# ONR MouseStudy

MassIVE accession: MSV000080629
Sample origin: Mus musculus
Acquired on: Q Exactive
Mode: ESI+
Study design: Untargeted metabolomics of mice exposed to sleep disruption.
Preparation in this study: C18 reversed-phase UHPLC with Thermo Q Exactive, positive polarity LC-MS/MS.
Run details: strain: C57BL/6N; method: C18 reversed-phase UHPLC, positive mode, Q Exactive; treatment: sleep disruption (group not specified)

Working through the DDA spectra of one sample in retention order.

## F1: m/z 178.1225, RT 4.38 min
strong (>30%): 178.123 [precursor] 119.049 [C8H7O+ loss of C3H9N]
medium (5-30%): 58.066 [C3H8N+ loss of C8H8O] 149.023 91.054 [C7H7+ loss of C4H9NO]
weak (<5%): 120.052 150.026 59.073
Ion formula C11H16NO+; adduct and structure open. Class: Benzene and substituted derivatives.
Ranked candidates for C11H16NO [M]+: (3-formylphenyl)methyl-trimethylazanium, C[N+](C)(C)Cc1cccc(C=O)c1, p=0.34 | (2-formylphenyl)methyl-trimethylazanium, C[N+](C)(C)Cc1ccccc1C=O, p=0.27 | trimethyl(phenacyl)azanium, C[N+](C)(C)CC(=O)c1ccccc1, p=0.16 | (4-formylphenyl)methyl-trimethylazanium, C[N+](C)(C)Cc1ccc(C=O)cc1, p=0.04 | not listed, p=0.19

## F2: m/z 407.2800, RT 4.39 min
strong (>30%): 353.248 [C24H33O2+ loss of 3 H2O] 95.086 [C7H11+] 407.283 [precursor] 335.237 [C24H31O+ loss of H8O4] 119.086 [C9H11+] 371.259 [C24H35O3+ loss of 2 H2O]
medium (5-30%): 159.117 [C12H15+] 343.263 [C23H35O2+ loss of CH2O2 + H2O] 107.086 [C8H11+] 354.251
Likely formula C24H38O5 ([M+H]+, ion C24H39O5+). Class: Steroids and steroid derivatives.
Ranked candidates for C24H38O5 [M+H]+: CC(CCC(=O)O)C1CCC2C3C(=O)C(O)C4CC(O)CCC4(C)C3CCC12C, p=0.14 | 3alpha,12beta-Dihydroxy-11-oxo-5beta-cholan-24-oic Acid, CC(CCC(=O)O)C1CCC2C3CCC4CC(O)CCC4(C)C3C(=O)C(O)C12C, p=0.06 | 7-Ketodeoxycholic acid, CC(CCC(=O)O)C1CCC2C3C(=O)CC4CC(O)CCC4(C)C3CC(O)C12C, p=0.04 | CC(CCC(=O)O)C1CCC2C3CCC4CC(O)CCC4(C)C3CC(=O)OC12C, p=0.04 | not listed, p=0.72

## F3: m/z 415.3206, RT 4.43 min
strong (>30%): 397.310 [C27H41O2+ loss of H2O] 398.314
medium (5-30%): 145.101 [C11H13+] 159.117 [C12H15+] 213.164 [C16H21+] 415.321 [precursor] 95.086 [C7H11+] 107.086 [C8H11+] 147.117 [C11H15+] 105.070 [C8H9+]
Ion formula C27H43O3+; adduct and structure open. Class: Steroids and steroid derivatives.

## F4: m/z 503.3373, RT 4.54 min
strong (>30%): 175.148 [C13H19+] 159.117 [C12H15+] 173.132 [C13H17+] 95.085 [C7H11+] 187.148 [C14H19+] 467.316 [C30H43O4+ loss of 2 H2O] 107.085 [C8H11+] 119.086 [C9H11+] 145.101 [C11H13+] 121.101 [C9H13+]
[M+H]+ of C30H46O6. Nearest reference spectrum ilexgeninA, CC1CCC2(C(=O)O)CCC3(C)C(=CCC4C5(C)CCC(O)C(C)(C(=O)O)C5CCC43C)C2C1(C)O; the fit is partial, so an isomer is as likely.

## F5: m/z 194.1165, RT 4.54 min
strong (>30%): 194.117 [precursor] 135.044 [C8H7O2+ loss of C3H9N]
medium (5-30%): 58.066 [C3H8N+ loss of C8H8O2] 136.047
weak (<5%): 135.117 [C10H15+ loss of CHNO2] 81.070 [C6H9+ loss of C5H7NO2] 138.066 59.050 [C3H7O+ loss of C8H9NO] 89.060 123.117 [C9H15+ loss of C2HNO2]
Ion formula C11H16NO2+; adduct and structure open.
Ranked candidates for C11H16NO2 [M]+: (4-carboxyphenyl)methyl-trimethylazanium, C[N+](C)(C)Cc1ccc(C(=O)O)cc1, p=0.30 | not listed, p=0.70

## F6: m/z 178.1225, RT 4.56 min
strong (>30%): 178.123 [precursor] 119.049 [C8H7O+ loss of C3H9N]
medium (5-30%): 58.066 [C3H8N+ loss of C8H8O] 91.054 [C7H7+ loss of C4H9NO]
weak (<5%): 120.053 59.073
Ion formula C11H16NO+; adduct and structure open.
Ranked candidates for C11H16NO [M]+: (3-formylphenyl)methyl-trimethylazanium, C[N+](C)(C)Cc1cccc(C=O)c1, p=0.34 | (2-formylphenyl)methyl-trimethylazanium, C[N+](C)(C)Cc1ccccc1C=O, p=0.27 | trimethyl(phenacyl)azanium, C[N+](C)(C)CC(=O)c1ccccc1, p=0.16 | (4-formylphenyl)methyl-trimethylazanium, C[N+](C)(C)Cc1ccc(C=O)cc1, p=0.04 | not listed, p=0.19

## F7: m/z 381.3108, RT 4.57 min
strong (>30%): 381.311 [precursor] 72.045 [C3H6NO+]
medium (5-30%): 310.273 [C19H36NO2+ loss of C3H5NO] 292.263 [C19H34NO+ loss of C3H7NO2] 311.277 62.061 [C2H8NO+] 112.076 [C6H10NO+]
weak (<5%): 124.076 [C7H10NO+] 109.101 [C8H13+] 95.085 [C7H11+]
Ion formula probably C22H41N2O3+.

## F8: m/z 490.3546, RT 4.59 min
strong (>30%): 177.164 [C13H21+] 473.326 [C29H45O5+ loss of NH3] 455.315 [C29H43O4+ loss of H2O + NH3] 149.096 [C10H13O+] 409.311 [C28H41O2+ loss of CH7NO3] 427.320 [C28H43O3+ loss of CH5NO2] 95.086 [C7H11+] 121.101 [C9H13+]
medium (5-30%): 173.132 [C13H17+] 187.148 [C14H19+]
Likely formula C29H44O5 ([M+NH4]+, ion C29H48NO5+).

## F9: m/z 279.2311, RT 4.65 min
strong (>30%): 95.086 [C7H11+ loss of C11H20O2] 81.070 [C6H9+ loss of C12H22O2] 67.055 [C5H7+] 279.231 [precursor] 109.101 [C8H13+ loss of C10H18O2]
medium (5-30%): 121.101 [C9H13+ loss of C9H18O2] 123.117 [C9H15+ loss of C9H16O2] 261.221 [C18H29O+ loss of H2O] 93.070 [C7H9+ loss of C11H22O2] 135.117 [C10H15+ loss of C8H16O2]
Ion formula C18H31O2+; adduct and structure open.

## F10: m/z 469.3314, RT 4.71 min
strong (>30%): 95.086 [C7H11+] 135.117 [C10H15+] 159.117 [C12H15+] 109.101 [C8H13+] 107.086 [C8H11+] 149.133 [C11H17+] 161.132 [C12H17+] 147.117 [C11H15+] 121.101 [C9H13+] 149.096 [C10H13O+]
Ion formula C30H45O4+; adduct and structure open. Class: Prenol lipids.

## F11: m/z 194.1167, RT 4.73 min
strong (>30%): 194.117 [precursor] 135.044 [C8H7O2+ loss of C3H9N]
medium (5-30%): 58.066 [C3H8N+ loss of C8H8O2]
weak (<5%): 136.047 138.067 135.117 [C10H15+ loss of CHNO2] 89.060 59.050 107.049 136.087
Ion formula C11H16NO2+; adduct and structure open.
Ranked candidates for C11H16NO2 [M]+: (4-carboxyphenyl)methyl-trimethylazanium, C[N+](C)(C)Cc1ccc(C(=O)O)cc1, p=0.30 | not listed, p=0.70

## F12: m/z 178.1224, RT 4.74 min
strong (>30%): 178.123 [precursor] 119.049 [C8H7O+ loss of C3H9N]
medium (5-30%): 58.066 [C3H8N+ loss of C8H8O] 91.054 [C7H7+ loss of C4H9NO]
weak (<5%): 120.052 59.073
Ion formula C11H16NO+; adduct and structure open. Class: Benzene and substituted derivatives.
Ranked candidates for C11H16NO [M]+: (3-formylphenyl)methyl-trimethylazanium, C[N+](C)(C)Cc1cccc(C=O)c1, p=0.34 | (2-formylphenyl)methyl-trimethylazanium, C[N+](C)(C)Cc1ccccc1C=O, p=0.27 | trimethyl(phenacyl)azanium, C[N+](C)(C)CC(=O)c1ccccc1, p=0.16 | (4-formylphenyl)methyl-trimethylazanium, C[N+](C)(C)Cc1ccc(C=O)cc1, p=0.04 | not listed, p=0.19

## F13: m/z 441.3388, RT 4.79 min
strong (>30%): 85.029 [C4H5O2+] 95.086 [C7H11+] 149.096 [C10H13O+] 81.070 [C6H9+] 109.101 [C8H13+] 121.101 [C9H13+] 107.086 [C8H11+] 147.117 [C11H15+] 123.117 [C9H15+]
medium (5-30%): 135.117 [C10H15+]
Ion formula C29H45O3+; adduct and structure open.

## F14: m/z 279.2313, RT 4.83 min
strong (>30%): 95.086 [C7H11+ loss of C11H20O2] 81.070 [C6H9+ loss of C12H22O2] 279.231 [precursor] 67.055 [C5H7+] 109.101 [C8H13+ loss of C10H18O2] 121.101 [C9H13+ loss of C9H18O2]
medium (5-30%): 135.117 [C10H15+ loss of C8H16O2] 123.117 [C9H15+ loss of C9H16O2] 93.070 [C7H9+ loss of C11H22O2] 147.117 [C11H15+ loss of C7H16O2]
Ion formula C18H31O2+; adduct and structure open. Class: Fatty Acyls.

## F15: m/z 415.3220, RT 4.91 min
strong (>30%): 119.086 [C9H11+] 415.323 [precursor]
medium (5-30%): 95.085 [C7H11+] 81.070 [C6H9+] 161.133 [C12H17+] 109.101 [C8H13+] 121.101 [C9H13+] 135.117 [C10H15+] 147.117 [C11H15+] 215.179 [C16H23+]
Ion formula C27H43O3+; adduct and structure open.

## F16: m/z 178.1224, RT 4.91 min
strong (>30%): 178.123 [precursor] 119.049 [C8H7O+ loss of C3H9N]
medium (5-30%): 58.066 [C3H8N+ loss of C8H8O] 91.054 [C7H7+ loss of C4H9NO]
weak (<5%): 120.052 59.073
Ion formula C11H16NO+; adduct and structure open. Class: Benzene and substituted derivatives.
Ranked candidates for C11H16NO [M]+: (3-formylphenyl)methyl-trimethylazanium, C[N+](C)(C)Cc1cccc(C=O)c1, p=0.34 | (2-formylphenyl)methyl-trimethylazanium, C[N+](C)(C)Cc1ccccc1C=O, p=0.27 | trimethyl(phenacyl)azanium, C[N+](C)(C)CC(=O)c1ccccc1, p=0.16 | (4-formylphenyl)methyl-trimethylazanium, C[N+](C)(C)Cc1ccc(C=O)cc1, p=0.04 | not listed, p=0.19

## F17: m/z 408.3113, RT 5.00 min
strong (>30%): 355.263 [C24H35O2+ loss of 2 H2O + NH3] 337.252 [C24H33O+ loss of H9NO3] 373.274 [C24H37O3+ loss of H2O + NH3]
medium (5-30%): 356.267 84.081 338.255 374.277 408.310 [precursor] 319.242 [C24H31+ loss of H11NO4] 213.164 [C16H21+ loss of C8H21NO4]
Ion formula C24H42NO4+; adduct and structure open. Class: Steroids and steroid derivatives.

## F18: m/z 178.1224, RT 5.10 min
strong (>30%): 178.123 [precursor] 119.049 [C8H7O+ loss of C3H9N]
medium (5-30%): 58.066 [C3H8N+ loss of C8H8O] 91.054 [C7H7+ loss of C4H9NO]
weak (<5%): 120.052 59.073
Ion formula C11H16NO+; adduct and structure open. Class: Benzene and substituted derivatives.
Ranked candidates for C11H16NO [M]+: (3-formylphenyl)methyl-trimethylazanium, C[N+](C)(C)Cc1cccc(C=O)c1, p=0.34 | (2-formylphenyl)methyl-trimethylazanium, C[N+](C)(C)Cc1ccccc1C=O, p=0.27 | trimethyl(phenacyl)azanium, C[N+](C)(C)CC(=O)c1ccccc1, p=0.16 | (4-formylphenyl)methyl-trimethylazanium, C[N+](C)(C)Cc1ccc(C=O)cc1, p=0.04 | not listed, p=0.19
